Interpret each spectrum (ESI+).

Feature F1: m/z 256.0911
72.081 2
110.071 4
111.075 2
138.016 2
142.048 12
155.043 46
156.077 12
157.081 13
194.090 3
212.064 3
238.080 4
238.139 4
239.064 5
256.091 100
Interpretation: Likely formula C8H15N3O5 ([M+Na]+, ion C8H15N3NaO5+). Likely class: Carboxylic acids and derivatives. Estimated probability 1.00. RT 557 s. CE 30.
Peaks:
  256.091: C8H15N3NaO5+ precursor
  239.064: C8H12N2NaO5+
  238.080: C8H13N3NaO4+
  212.064: C6H11N3NaO4+
  194.090: C7H13N3NaO2+
  156.077: C6H10N3O2+
  155.043: C4H8N2NaO3+
  142.048: C4H9NNaO3+
  138.016: C4H5NNaO3+
  110.071: C5H8N3+
  72.081: C4H10N+
Candidates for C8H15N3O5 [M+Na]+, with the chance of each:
  Asn-Thr, CC(O)C(NC(=O)C(N)CC(N)=O)C(=O)O, p=15%
  something else, p=85%

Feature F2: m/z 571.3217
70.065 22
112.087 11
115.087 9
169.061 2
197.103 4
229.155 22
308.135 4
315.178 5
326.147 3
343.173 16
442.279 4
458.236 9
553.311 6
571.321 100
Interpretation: Likely formula C24H42N8O8 ([M+H]+, ion C24H43N8O8+). Likely class: Polypeptides. Estimated probability 1.00. RT 555 s. CE 30.
Peaks:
  571.321: C24H43N8O8+ precursor
  553.311: C24H41N8O7+
  458.236: C18H32N7O7+
  442.279: C19H36N7O5+
  343.173: C13H23N6O5+
  326.147: C13H20N5O5+
  308.135: C12H22NO8+
  229.155: C11H21N2O3+
  169.061: C7H9N2O3+
  115.087: C5H11N2O+
  112.087: C5H10N3+
  70.065: C4H8N+

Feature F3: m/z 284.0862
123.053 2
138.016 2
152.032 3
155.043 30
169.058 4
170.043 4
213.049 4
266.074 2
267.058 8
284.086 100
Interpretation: Likely formula C9H15N3O6 ([M+Na]+, ion C9H15N3NaO6+). Estimated probability 0.97. RT 565 s. CE 30.
Peaks:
  284.086: C9H15N3NaO6+ precursor
  213.049: C6H10N2NaO5+
  170.043: C5H9NNaO4+
  169.058: C5H10N2NaO3+
  155.043: C4H8N2NaO3+
  152.032: C5H7NNaO3+
  138.016: C4H5NNaO3+
  123.053: C4H8N2NaO+

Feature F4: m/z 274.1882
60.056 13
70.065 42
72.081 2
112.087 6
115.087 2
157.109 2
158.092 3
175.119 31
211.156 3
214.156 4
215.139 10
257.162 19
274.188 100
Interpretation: Likely formula C11H23N5O3 ([M+H]+, ion C11H24N5O3+). Likely class: Carboxylic acids and derivatives. Estimated probability 0.99. RT 555 s. CE 30.
Peaks:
  274.188: C11H24N5O3+ precursor
  257.162: C11H21N4O3+
  215.139: C10H19N2O3+
  214.156: C10H20N3O2+
  211.156: C10H19N4O+
  175.119: C6H15N4O2+
  158.092: C6H12N3O2+
  157.109: C6H13N4O+
  115.087: C5H11N2O+
  112.087: C5H10N3+
  72.081: C4H10N+
  70.065: C4H8N+
Candidates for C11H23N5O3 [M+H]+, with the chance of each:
  Arg-Val, CC(C)C(NC(=O)C(N)CCCNC(=N)N)C(=O)O, p=20%
  something else, p=80%

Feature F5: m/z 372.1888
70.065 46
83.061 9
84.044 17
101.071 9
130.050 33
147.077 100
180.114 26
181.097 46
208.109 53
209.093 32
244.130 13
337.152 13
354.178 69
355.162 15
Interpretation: Likely formula C15H25N5O6 ([M+H]+, ion C15H26N5O6+). Estimated probability 0.97. RT 555 s. CE 30.
Peaks:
  355.162: C15H23N4O6+
  354.178: C15H24N5O5+
  337.152: C15H21N4O5+
  244.130: C10H18N3O4+
  209.093: C10H13N2O3+
  208.109: C10H14N3O2+
  181.097: C9H13N2O2+
  180.114: C9H14N3O+
  147.077: C5H11N2O3+
  130.050: C5H8NO3+
  101.071: C4H9N2O+
  84.044: C4H6NO+
  83.061: C4H7N2+
  70.065: C4H8N+
Candidates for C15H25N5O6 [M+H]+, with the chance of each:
  Gln-Gln-Pro, NC(=O)CCC(N)C(=O)NC(CCC(N)=O)C(=O)N1CCCC1C(=O)O, p=14%
  Gln-Pro-Gln, NC(=O)CCC(N)C(=O)N1CCCC1C(=O)NC(CCC(N)=O)C(=O)O, p=4%
  something else, p=82%

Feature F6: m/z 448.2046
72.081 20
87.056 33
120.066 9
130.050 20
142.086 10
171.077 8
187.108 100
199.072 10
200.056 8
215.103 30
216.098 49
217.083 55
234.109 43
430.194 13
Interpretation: Likely formula C17H29N5O9 ([M+H]+, ion C17H30N5O9+). Likely class: Polypeptides. Estimated probability 1.00. RT 563 s. CE 30.
Peaks:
  430.194: C17H28N5O8+
  234.109: C8H16N3O5+
  217.083: C8H13N2O5+
  216.098: C8H14N3O4+
  215.103: C9H15N2O4+
  199.072: C8H11N2O4+
  187.108: C8H15N2O3+
  171.077: C7H11N2O3+
  142.086: C7H12NO2+
  130.050: C5H8NO3+
  120.066: C4H10NO3+
  87.056: C3H7N2O+
  72.081: C4H10N+
Candidates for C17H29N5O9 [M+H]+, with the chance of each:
  CC(C)C(NC(=O)C(N)CC(=O)O)C(=O)NC(CC(N)=O)C(=O)NC(C(=O)O)C(C)O (in silico), p=18%
  something else, p=82%

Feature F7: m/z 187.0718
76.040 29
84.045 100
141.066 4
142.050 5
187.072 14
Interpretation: Ion formula C7H11N2O4+; adduct and structure open. Likely class: Carboxylic acids and derivatives. Estimated probability 1.00. RT 554 s. CE 30.
Peaks:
  187.072: C7H11N2O4+ precursor
  142.050: C6H8NO3+
  141.066: C6H9N2O2+
  84.045: C4H6NO+
  76.040: C2H6NO2+

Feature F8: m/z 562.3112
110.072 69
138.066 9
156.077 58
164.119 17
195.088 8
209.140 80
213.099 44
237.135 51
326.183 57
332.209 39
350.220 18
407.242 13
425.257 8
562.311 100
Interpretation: Likely formula C25H39N9O6 ([M+H]+, ion C25H40N9O6+). Likely class: Polypeptides. Estimated probability 0.99. RT 561 s. CE 30.
Peaks:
  562.311: C25H40N9O6+ precursor
  407.242: C21H33N3O5+•
  350.220: C17H28N5O3+
  332.209: C17H26N5O2+
  237.135: C11H17N4O2+
  213.099: C8H13N4O3+
  209.140: C10H17N4O+
  195.088: C8H11N4O2+
  164.119: C9H14N3+
  156.077: C6H10N3O2+
  138.066: C6H8N3O+
  110.072: C5H8N3+
Candidates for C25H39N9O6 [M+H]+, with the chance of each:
  CC(C)CC(NC(=O)C(NC(=O)C(N)Cc1cnc[nH]1)C(C)C)C(=O)NCC(=O)NC(Cc1cnc[nH]1)C(=O)O (in silico), p=14%
  CCC(C)C(NC(=O)C(NC(=O)C(N)Cc1cnc[nH]1)C(C)C)C(=O)NCC(=O)NC(Cc1cnc[nH]1)C(=O)O (in silico), p=4%
  something else, p=82%

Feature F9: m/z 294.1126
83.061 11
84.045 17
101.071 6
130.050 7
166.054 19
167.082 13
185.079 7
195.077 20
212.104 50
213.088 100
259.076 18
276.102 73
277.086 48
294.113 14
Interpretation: Likely formula C10H19N3O5S ([M+H]+, ion C10H20N3O5S+). Likely class: Carboxylic acids and derivatives. Estimated probability 1.00. RT 561 s. CE 30.
Peaks:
  294.113: C10H20N3O5S+ precursor
  277.086: C10H17N2O5S+
  276.102: C10H18N3O4S+
  259.076: C10H15N2O4S+
  213.088: C9H13N2O4+
  212.104: C9H14N3O3+
  195.077: C9H11N2O3+
  167.082: C8H11N2O2+
  166.054: C5H12NO3S+
  130.050: C5H8NO3+
  101.071: C4H9N2O+
  84.045: C4H6NO+
  83.061: C4H7N2+
Candidates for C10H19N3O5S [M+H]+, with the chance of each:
  CS(=O)CCC(NC(=O)C(N)CCC(N)=O)C(=O)O, p=18%
  something else, p=82%

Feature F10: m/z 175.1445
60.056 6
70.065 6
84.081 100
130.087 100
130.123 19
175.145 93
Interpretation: Likely formula C8H18N2O2 ([M+H]+, ion C8H19N2O2+). Likely class: Carboxylic acids and derivatives. Estimated probability 0.81. RT 559 s. CE 30.
Peaks:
  175.145: C8H19N2O2+ precursor
  130.123: C7H16NO+
  130.087: C6H12NO2+
  84.081: C5H10N+
  70.065: C4H8N+
Candidates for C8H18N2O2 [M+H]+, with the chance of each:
  N6,N6-Dimethyllysine, CN(C)CCCCC(N)C(=O)O, p=38%
  2-amino-6-(ethylamino)hexanoic acid, CCNCCCCC(N)C(=O)O, p=5%
  something else, p=57%

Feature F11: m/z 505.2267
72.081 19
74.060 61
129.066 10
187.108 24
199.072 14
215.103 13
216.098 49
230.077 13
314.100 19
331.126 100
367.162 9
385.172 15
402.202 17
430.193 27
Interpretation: Likely formula C19H32N6O10 ([M+H]+, ion C19H33N6O10+). Likely class: Carboxylic acids and derivatives. Estimated probability 0.99. RT 564 s. CE 30.
Peaks:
  430.193: C17H28N5O8+
  385.172: C16H25N4O7+
  367.162: C16H23N4O6+
  331.126: C12H19N4O7+
  314.100: C14H18O8+•
  230.077: C8H12N3O5+
  216.098: C8H14N3O4+
  215.103: C9H15N2O4+
  199.072: C8H11N2O4+
  187.108: C8H15N2O3+
  129.066: C5H9N2O2+
  74.060: C3H8NO+
  72.081: C4H10N+
Candidates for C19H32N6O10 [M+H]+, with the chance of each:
  CC(C)C(NC(=O)C(CC(=O)O)NC(=O)C(CC(N)=O)NC(=O)C(N)C(C)O)C(=O)NCC(=O)O (in silico), p=20%
  something else, p=80%

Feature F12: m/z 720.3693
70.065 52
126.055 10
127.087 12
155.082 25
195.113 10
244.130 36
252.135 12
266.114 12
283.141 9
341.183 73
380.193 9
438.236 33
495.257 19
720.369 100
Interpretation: Likely formula C32H49N9O10 ([M+H]+, ion C32H50N9O10+). Likely class: Polypeptides. Estimated probability 0.99. RT 559 s. CE 30.
Peaks:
  720.369: C32H50N9O10+ precursor
  495.257: C22H35N6O7+
  341.183: C15H25N4O5+
  283.141: C12H19N4O4+
  266.114: C12H16N3O4+
  252.135: C12H18N3O3+
  244.130: C10H18N3O4+
  195.113: C10H15N2O2+
  155.082: C7H11N2O2+
  127.087: C6H11N2O+
  126.055: C6H8NO2+
  70.065: C4H8N+
Candidates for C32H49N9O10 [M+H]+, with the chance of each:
  NC(=O)CCC(NC(=O)C1CCCN1C(=O)C1CCCN1C(=O)C1CCCN1C(=O)CNC(=O)C(CCC(N)=O)NC(=O)C1CCCN1)C(=O)O (in silico), p=10%
  something else, p=90%

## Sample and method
Species: Homo sapiens
Mass spectrometer: Thermo Q Exactive Plus Orbitrap
Study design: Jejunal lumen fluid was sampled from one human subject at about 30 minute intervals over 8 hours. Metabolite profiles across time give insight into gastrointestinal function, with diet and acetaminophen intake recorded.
Material: jejunum lumen supernatant
Time: time point 3
Method: HILIC, positive mode
Sample: factor: Time point 3
Study: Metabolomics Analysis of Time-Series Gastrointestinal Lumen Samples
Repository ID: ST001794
